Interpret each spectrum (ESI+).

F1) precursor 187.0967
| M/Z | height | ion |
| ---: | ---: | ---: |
| 81.070 | 3562 | C6H9+ |
| 83.086 | 2332 | C6H11+ |
| 95.086 | 3923 | C7H11+ loss of C2H4O4 |
| 109.065 | 2006 | C7H9O+ loss of C2H6O3 |
| 111.081 | 4988 | C7H11O+ loss of C2H4O3 |
| 123.080 | 10000 | C8H11O+ loss of CH2O2 + H2O |
| 125.096 | 4697 | C8H13O+ loss of CH2O3 |
| 141.091 | 2255 | C8H13O2+ loss of CH2O2 |
| 151.076 | 2433 | C9H11O2+ loss of 2 H2O |
| 153.091 | 3210 |  |
Assignment: Composition C9H15O4+; not identified further. RT = 81 s

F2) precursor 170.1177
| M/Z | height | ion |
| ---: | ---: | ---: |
| 79.054 | 2356 | C6H7+ loss of C3H9NO2 |
| 83.086 | 2522 | C6H11+ loss of C3H5NO2 |
| 97.101 | 4089 | C7H13+ loss of C2H3NO2 |
| 100.112 | 10000 | C6H14N+ loss of C3H2O2 |
| 107.086 | 4539 | C8H11+ loss of CH5NO2 |
| 124.112 | 2323 | C8H14N+ loss of CH2O2 |
| 125.096 | 4851 | C8H13O+ loss of CH3NO |
| 126.055 | 5928 | C6H8NO2+ loss of C3H8 |
| 127.039 | 2876 |  |
| 170.118 | 2805 | C9H16NO2+ (precursor) |
Assignment: Composition C9H16NO2+; not identified further. RT = 86 s

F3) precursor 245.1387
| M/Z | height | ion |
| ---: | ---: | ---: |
| 79.054 | 2196 | C6H7+ |
| 81.070 | 2181 | C6H9+ |
| 93.070 | 2612 | C7H9+ |
| 121.101 | 10000 | C9H13+ |
| 124.087 | 2131 |  |
| 135.117 | 2191 | C10H15+ |
| 139.112 | 3457 | C9H15O+ |
| 163.112 | 4363 | C11H15O+ loss of CH6O4 |
| 227.128 | 3923 | C12H19O4+ loss of H2O |
| 245.139 | 7896 | C12H21O5+ (precursor) |
Assignment: Composition C12H21O5+; not identified further. RT = 177 s

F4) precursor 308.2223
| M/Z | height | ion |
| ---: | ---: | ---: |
| 91.892 | 219 |  |
| 101.060 | 75 | C5H9O2+ |
| 179.130 | 67 |  |
| 255.160 | 89 |  |
| 262.217 | 97 | C17H28NO+ loss of CH2O2 |
| 273.169 | 66 |  |
| 290.211 | 1725 | C18H28NO2+ loss of H2O |
| 291.215 | 281 |  |
| 308.222 | 10000 | C18H30NO3+ (precursor) |
Assignment: C18H30NO3+; most likely C18H29NO3 as [M+H]+. No structure assigned. RT = 200 s.
Candidates for C18H29NO3 [M+H]+, with the chance of each: 1-hydroxy-12-(5-hydroxy-6-methylpyridin-2-yl)dodecan-6-one, Cc1nc(CCCCCCC(=O)CCCCCO)ccc1O (6%); 12-(4-hydroxyanilino)dodecanoic acid, O=C(O)CCCCCCCCCCCNc1ccc(O)cc1 (4%); O=C(O)CC1(CN2CC3(CCCCC3)CC2=O)CCCCC1 (3%); none of these (87%)

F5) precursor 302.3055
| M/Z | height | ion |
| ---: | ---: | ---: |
| 69.070 | 600 | C5H9+ |
| 74.097 | 590 | C4H12N+ |
| 88.076 | 969 | C4H10NO+ |
| 95.086 | 833 | C7H11+ |
| 102.091 | 705 | C5H12NO+ |
| 106.086 | 1120 | C4H12NO2+ |
| 111.117 | 714 | C8H15+ |
| 214.823 | 631 |  |
| 284.295 | 739 | C18H38NO+ loss of H2O |
| 302.305 | 10000 | C18H40NO2+ (precursor) |
Assignment: Composition C18H40NO2+; not identified further. RT = 282 s.
Candidates for C18H36O2 [M+NH4]+, with the chance of each: stearic acid, CCCCCCCCCCCCCCCCCC(=O)O (30%); none of these (70%)

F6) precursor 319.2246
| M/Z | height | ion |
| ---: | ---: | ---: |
| 57.070 | 390 | C4H9+ |
| 74.097 | 241 |  |
| 80.948 | 390 |  |
| 86.100 | 232 |  |
| 90.977 | 301 |  |
| 95.086 | 273 | C7H11+ |
| 129.055 | 1578 | C6H9O3+ |
| 184.889 | 375 |  |
| 257.142 | 367 |  |
| 319.225 | 10000 | C18H32NaO3+ (precursor) |
Assignment: Composition C18H32NaO3+; not identified further. Another ion of the same compound would help confirm this. RT = 336 s

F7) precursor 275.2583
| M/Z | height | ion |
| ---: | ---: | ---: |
| 57.070 | 8136 | C4H9+ |
| 59.050 | 9883 | C3H7O+ |
| 69.070 | 1688 | C5H9+ |
| 70.065 | 1467 |  |
| 71.086 | 10000 | C5H11+ |
| 85.101 | 8293 | C6H13+ |
| 88.076 | 1418 |  |
| 89.060 | 2079 |  |
| 95.085 | 1444 |  |
| 107.070 | 1459 | C4H11O3+ |
Assignment: [M+H]+ of C16H34O3; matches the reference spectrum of CC(C)(CO)CCCCOCCCCC(C)(C)CO. RT = 355 s

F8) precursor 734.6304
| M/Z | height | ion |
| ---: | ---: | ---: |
| 57.070 | 2998 | C4H9+ |
| 67.055 | 2101 | C5H7+ |
| 71.086 | 2576 | C5H11+ |
| 74.097 | 1486 |  |
| 81.070 | 3904 | C6H9+ |
| 85.101 | 1389 | C6H13+ |
| 95.086 | 4690 | C7H11+ |
| 109.101 | 2576 | C8H13+ |
| 184.073 | 10000 | C9H12O4+• |
| 439.379 | 4294 | C27H51O4+ |
Assignment: Precursor ion composition C45H84NO6+; no structure assigned. RT = 446 s

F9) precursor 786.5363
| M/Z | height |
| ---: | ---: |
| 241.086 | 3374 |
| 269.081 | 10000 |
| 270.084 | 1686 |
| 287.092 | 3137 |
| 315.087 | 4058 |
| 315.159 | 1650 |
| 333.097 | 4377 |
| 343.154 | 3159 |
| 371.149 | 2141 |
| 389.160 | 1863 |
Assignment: Not annotated. RT = 453 s

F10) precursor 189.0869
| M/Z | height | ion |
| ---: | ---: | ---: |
| 72.045 | 4207 | C3H6NO+ |
| 72.081 | 3206 | C4H10N+ |
| 73.029 | 10000 | C3H5O2+ |
| 90.055 | 4651 | C3H8NO2+ loss of C4H5NO2 |
| 100.112 | 2959 |  |
| 107.060 | 4854 | C6H7N2+ loss of CH6O4 |
| 117.066 | 5352 | C4H9N2O2+ loss of C3H4O2 |
| 143.082 | 3164 | C6H11N2O2+ loss of CH2O2 |
| 148.087 | 6602 |  |
| 189.087 | 8877 | C7H13N2O4+ (precursor) |
Assignment: Composition C7H13N2O4+; not identified further. Class: Carboxylic acids and derivatives. RT = 487 s

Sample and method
Organism or sample type: Homo sapiens
Mass spectrometer: Q Exactive
Material: human milk
Tags: Human milk, Breastmilk
Accession: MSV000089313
